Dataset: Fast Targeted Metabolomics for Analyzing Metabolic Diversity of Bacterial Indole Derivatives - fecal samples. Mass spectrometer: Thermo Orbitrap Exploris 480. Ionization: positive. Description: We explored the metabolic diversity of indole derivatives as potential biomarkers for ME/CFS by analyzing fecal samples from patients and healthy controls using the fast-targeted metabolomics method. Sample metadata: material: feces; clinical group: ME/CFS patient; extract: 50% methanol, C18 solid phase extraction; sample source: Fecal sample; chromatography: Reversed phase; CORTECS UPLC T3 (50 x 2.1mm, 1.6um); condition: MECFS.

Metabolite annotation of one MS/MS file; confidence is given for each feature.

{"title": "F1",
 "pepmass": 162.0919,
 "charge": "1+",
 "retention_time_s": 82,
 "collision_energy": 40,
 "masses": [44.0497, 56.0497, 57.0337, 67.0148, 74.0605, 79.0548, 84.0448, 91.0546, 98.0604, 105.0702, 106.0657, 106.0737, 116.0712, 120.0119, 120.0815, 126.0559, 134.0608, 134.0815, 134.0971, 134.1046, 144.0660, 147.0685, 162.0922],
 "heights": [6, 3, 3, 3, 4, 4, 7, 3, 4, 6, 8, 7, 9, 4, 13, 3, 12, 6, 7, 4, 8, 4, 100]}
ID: The ion is C10H12NO+.
Annotated peaks: 44.0497 = C2H6N+; 56.0497 = C3H6N+; 57.0337 = C3H5O+; 74.0605 = C3H8NO+ (C7H4 lost); 79.0548 = C6H7+ (C4H5NO lost); 84.0448 = C4H6NO+ (C6H6 lost); 91.0546 = C7H7+ (C3H5NO lost); 98.0604 = C5H8NO+ (C5H4 lost); 105.0702 = C8H9+ (C2H3NO lost); 106.0657 = C7H8N+ (C3H4O lost); 120.0815 = C8H10N+ (C2H2O lost); 134.0608 = C8H8NO+ (C2H4 lost); 134.0971 = C9H12N+ (CO lost); 147.0685 = C9H9NO+•; 162.0922 = precursor

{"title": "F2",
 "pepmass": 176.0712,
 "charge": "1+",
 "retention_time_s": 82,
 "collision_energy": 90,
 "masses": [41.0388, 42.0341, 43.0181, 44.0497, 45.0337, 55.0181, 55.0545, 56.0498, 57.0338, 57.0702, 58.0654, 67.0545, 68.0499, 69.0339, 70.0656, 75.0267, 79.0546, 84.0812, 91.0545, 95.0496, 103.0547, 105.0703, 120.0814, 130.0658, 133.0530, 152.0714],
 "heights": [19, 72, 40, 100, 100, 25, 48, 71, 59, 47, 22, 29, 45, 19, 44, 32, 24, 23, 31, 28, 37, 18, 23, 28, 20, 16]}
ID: The ion is C10H10NO2+.
Annotated peaks: 41.0388 = C3H5+; 42.0341 = C2H4N+; 43.0181 = C2H3O+; 44.0497 = C2H6N+; 45.0337 = C2H5O+; 55.0181 = C3H3O+; 55.0545 = C4H7+; 56.0498 = C3H6N+; 57.0338 = C3H5O+; 67.0545 = C5H7+; 68.0499 = C4H6N+; 69.0339 = C4H5O+; 79.0546 = C6H7+ (C4H3NO2 lost); 91.0545 = C7H7+ (C3H3NO2 lost); 95.0496 = C6H7O+ (C4H3NO lost); 103.0547 = C8H7+ (C2H3NO2 lost); 105.0703 = C8H9+ (C2HNO2 lost); 120.0814 = C8H10N+ (C2O2 lost); 130.0658 = C9H8N+ (CH2O2 lost); 133.0530 = C8H7NO+•

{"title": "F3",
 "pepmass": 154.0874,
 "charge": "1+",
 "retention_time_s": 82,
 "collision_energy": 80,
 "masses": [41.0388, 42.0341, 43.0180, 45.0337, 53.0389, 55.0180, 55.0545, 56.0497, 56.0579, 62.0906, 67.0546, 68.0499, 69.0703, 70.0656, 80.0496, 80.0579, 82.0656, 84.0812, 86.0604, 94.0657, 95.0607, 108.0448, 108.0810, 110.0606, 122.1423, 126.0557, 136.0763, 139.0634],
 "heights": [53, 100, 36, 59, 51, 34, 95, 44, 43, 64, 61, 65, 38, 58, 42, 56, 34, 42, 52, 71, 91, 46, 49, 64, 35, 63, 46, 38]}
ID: The ion is C8H12NO2+.
Annotated peaks: 41.0388 = C3H5+; 42.0341 = C2H4N+; 43.0180 = C2H3O+; 45.0337 = C2H5O+; 53.0389 = C4H5+; 55.0180 = C3H3O+ (C5H9NO lost); 55.0545 = C4H7+ (C4H5NO2 lost); 56.0497 = C3H6N+ (C5H6O2 lost); 67.0546 = C5H7+ (C3H5NO2 lost); 68.0499 = C4H6N+ (C4H6O2 lost); 69.0703 = C5H9+ (C3H3NO2 lost); 70.0656 = C4H8N+ (C4H4O2 lost); 80.0496 = C5H6N+ (C3H6O2 lost); 82.0656 = C5H8N+ (C3H4O2 lost); 84.0812 = C5H10N+ (C3H2O2 lost); 86.0604 = C4H8NO+ (C4H4O lost); 94.0657 = C6H8N+ (C2H4O2 lost); 108.0448 = C6H6NO+ (C2H6O lost); 108.0810 = C7H10N+ (CH2O2 lost); 110.0606 = C6H8NO+ (C2H4O lost); 126.0557 = C6H8NO2+ (C2H4 lost); 136.0763 = C8H10NO+ (H2O lost); 139.0634 = C7H9NO2+•

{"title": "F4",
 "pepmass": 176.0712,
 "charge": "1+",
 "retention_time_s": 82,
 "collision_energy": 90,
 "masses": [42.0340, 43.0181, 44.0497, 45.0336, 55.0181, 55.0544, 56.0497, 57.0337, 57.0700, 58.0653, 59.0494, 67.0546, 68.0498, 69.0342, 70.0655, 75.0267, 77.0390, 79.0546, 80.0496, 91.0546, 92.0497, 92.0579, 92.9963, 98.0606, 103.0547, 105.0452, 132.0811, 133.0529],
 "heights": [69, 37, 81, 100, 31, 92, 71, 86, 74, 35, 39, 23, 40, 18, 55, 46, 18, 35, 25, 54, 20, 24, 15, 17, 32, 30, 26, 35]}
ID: The ion is C10H10NO2+.
Annotated peaks: 42.0340 = C2H4N+; 43.0181 = C2H3O+; 44.0497 = C2H6N+; 45.0336 = C2H5O+; 55.0181 = C3H3O+; 55.0544 = C4H7+; 56.0497 = C3H6N+; 57.0337 = C3H5O+; 67.0546 = C5H7+; 68.0498 = C4H6N+; 69.0342 = C4H5O+; 77.0390 = C6H5+ (C4H5NO2 lost); 79.0546 = C6H7+ (C4H3NO2 lost); 80.0496 = C5H6N+ (C5H4O2 lost); 91.0546 = C7H7+ (C3H3NO2 lost); 92.0497 = C6H6N+ (C4H4O2 lost); 103.0547 = C8H7+ (C2H3NO2 lost); 132.0811 = C9H10N+ (CO2 lost); 133.0529 = C8H7NO+•

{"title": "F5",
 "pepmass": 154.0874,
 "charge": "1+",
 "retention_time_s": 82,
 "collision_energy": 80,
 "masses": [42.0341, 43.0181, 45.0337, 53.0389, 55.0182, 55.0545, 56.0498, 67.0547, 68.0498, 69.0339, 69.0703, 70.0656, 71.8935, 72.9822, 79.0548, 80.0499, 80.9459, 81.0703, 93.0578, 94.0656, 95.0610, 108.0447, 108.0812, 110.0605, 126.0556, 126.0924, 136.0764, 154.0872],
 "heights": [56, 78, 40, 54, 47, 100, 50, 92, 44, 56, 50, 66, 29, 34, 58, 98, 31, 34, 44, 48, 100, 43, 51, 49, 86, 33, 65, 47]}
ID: The ion is C8H12NO2+.
Annotated peaks: 42.0341 = C2H4N+; 43.0181 = C2H3O+; 45.0337 = C2H5O+; 53.0389 = C4H5+; 55.0182 = C3H3O+ (C5H9NO lost); 55.0545 = C4H7+ (C4H5NO2 lost); 56.0498 = C3H6N+ (C5H6O2 lost); 67.0547 = C5H7+ (C3H5NO2 lost); 68.0498 = C4H6N+ (C4H6O2 lost); 69.0339 = C4H5O+ (C4H7NO lost); 69.0703 = C5H9+ (C3H3NO2 lost); 70.0656 = C4H8N+ (C4H4O2 lost); 79.0548 = C6H7+ (C2H5NO2 lost); 80.0499 = C5H6N+ (C3H6O2 lost); 81.0703 = C6H9+ (C2H3NO2 lost); 93.0578 = C6H7N+•; 94.0656 = C6H8N+ (C2H4O2 lost); 108.0447 = C6H6NO+ (C2H6O lost); 108.0812 = C7H10N+ (CH2O2 lost); 110.0605 = C6H8NO+ (C2H4O lost); 126.0556 = C6H8NO2+ (C2H4 lost); 126.0924 = C7H12NO+ (CO lost); 136.0764 = C8H10NO+ (H2O lost); 154.0872 = precursor

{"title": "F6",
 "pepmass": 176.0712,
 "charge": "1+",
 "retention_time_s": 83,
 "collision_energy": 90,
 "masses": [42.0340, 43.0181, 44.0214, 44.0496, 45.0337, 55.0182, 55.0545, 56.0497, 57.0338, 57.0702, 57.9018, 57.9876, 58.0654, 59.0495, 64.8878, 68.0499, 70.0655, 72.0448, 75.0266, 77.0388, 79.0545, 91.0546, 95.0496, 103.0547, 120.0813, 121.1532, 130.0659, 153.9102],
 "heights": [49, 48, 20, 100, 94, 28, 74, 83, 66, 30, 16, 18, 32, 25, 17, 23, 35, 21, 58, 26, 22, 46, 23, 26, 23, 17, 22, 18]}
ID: The ion is C10H10NO2+.
Annotated peaks: 42.0340 = C2H4N+; 43.0181 = C2H3O+; 44.0496 = C2H6N+; 45.0337 = C2H5O+; 55.0182 = C3H3O+; 55.0545 = C4H7+; 56.0497 = C3H6N+; 57.0338 = C3H5O+; 68.0499 = C4H6N+; 72.0448 = C3H6NO+; 77.0388 = C6H5+ (C4H5NO2 lost); 79.0545 = C6H7+ (C4H3NO2 lost); 91.0546 = C7H7+ (C3H3NO2 lost); 95.0496 = C6H7O+ (C4H3NO lost); 103.0547 = C8H7+ (C2H3NO2 lost); 120.0813 = C8H10N+ (C2O2 lost); 130.0659 = C9H8N+ (CH2O2 lost)

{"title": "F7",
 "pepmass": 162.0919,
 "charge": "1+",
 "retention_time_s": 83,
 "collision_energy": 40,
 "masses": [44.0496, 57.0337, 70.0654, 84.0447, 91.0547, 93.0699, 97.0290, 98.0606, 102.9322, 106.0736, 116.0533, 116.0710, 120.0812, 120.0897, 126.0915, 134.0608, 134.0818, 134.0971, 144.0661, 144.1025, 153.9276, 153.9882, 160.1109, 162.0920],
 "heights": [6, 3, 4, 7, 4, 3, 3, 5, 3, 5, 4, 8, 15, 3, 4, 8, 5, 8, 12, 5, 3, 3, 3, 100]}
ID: The ion is C10H12NO+.
Annotated peaks: 44.0496 = C2H6N+; 57.0337 = C3H5O+; 70.0654 = C4H8N+ (C6H4O lost); 84.0447 = C4H6NO+ (C6H6 lost); 91.0547 = C7H7+ (C3H5NO lost); 93.0699 = C7H9+ (C3H3NO lost); 98.0606 = C5H8NO+ (C5H4 lost); 120.0812 = C8H10N+ (C2H2O lost); 134.0608 = C8H8NO+ (C2H4 lost); 134.0971 = C9H12N+ (CO lost); 162.0920 = precursor

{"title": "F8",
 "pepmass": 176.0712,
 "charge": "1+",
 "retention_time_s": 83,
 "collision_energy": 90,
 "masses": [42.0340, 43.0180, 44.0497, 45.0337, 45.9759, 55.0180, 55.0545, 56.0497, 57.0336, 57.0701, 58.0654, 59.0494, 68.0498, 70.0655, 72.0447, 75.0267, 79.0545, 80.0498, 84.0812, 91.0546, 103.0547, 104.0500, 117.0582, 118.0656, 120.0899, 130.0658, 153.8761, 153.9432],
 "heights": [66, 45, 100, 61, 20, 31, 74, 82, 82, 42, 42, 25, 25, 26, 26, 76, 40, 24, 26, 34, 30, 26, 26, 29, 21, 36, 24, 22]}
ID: The ion is C10H10NO2+.
Annotated peaks: 42.0340 = C2H4N+; 43.0180 = C2H3O+; 44.0497 = C2H6N+; 45.0337 = C2H5O+; 55.0180 = C3H3O+; 55.0545 = C4H7+; 56.0497 = C3H6N+; 57.0336 = C3H5O+; 68.0498 = C4H6N+; 72.0447 = C3H6NO+; 79.0545 = C6H7+ (C4H3NO2 lost); 80.0498 = C5H6N+ (C5H4O2 lost); 91.0546 = C7H7+ (C3H3NO2 lost); 103.0547 = C8H7+ (C2H3NO2 lost); 104.0500 = C7H6N+ (C3H4O2 lost); 117.0582 = C8H7N+•; 118.0656 = C8H8N+ (C2H2O2 lost); 130.0658 = C9H8N+ (CH2O2 lost)
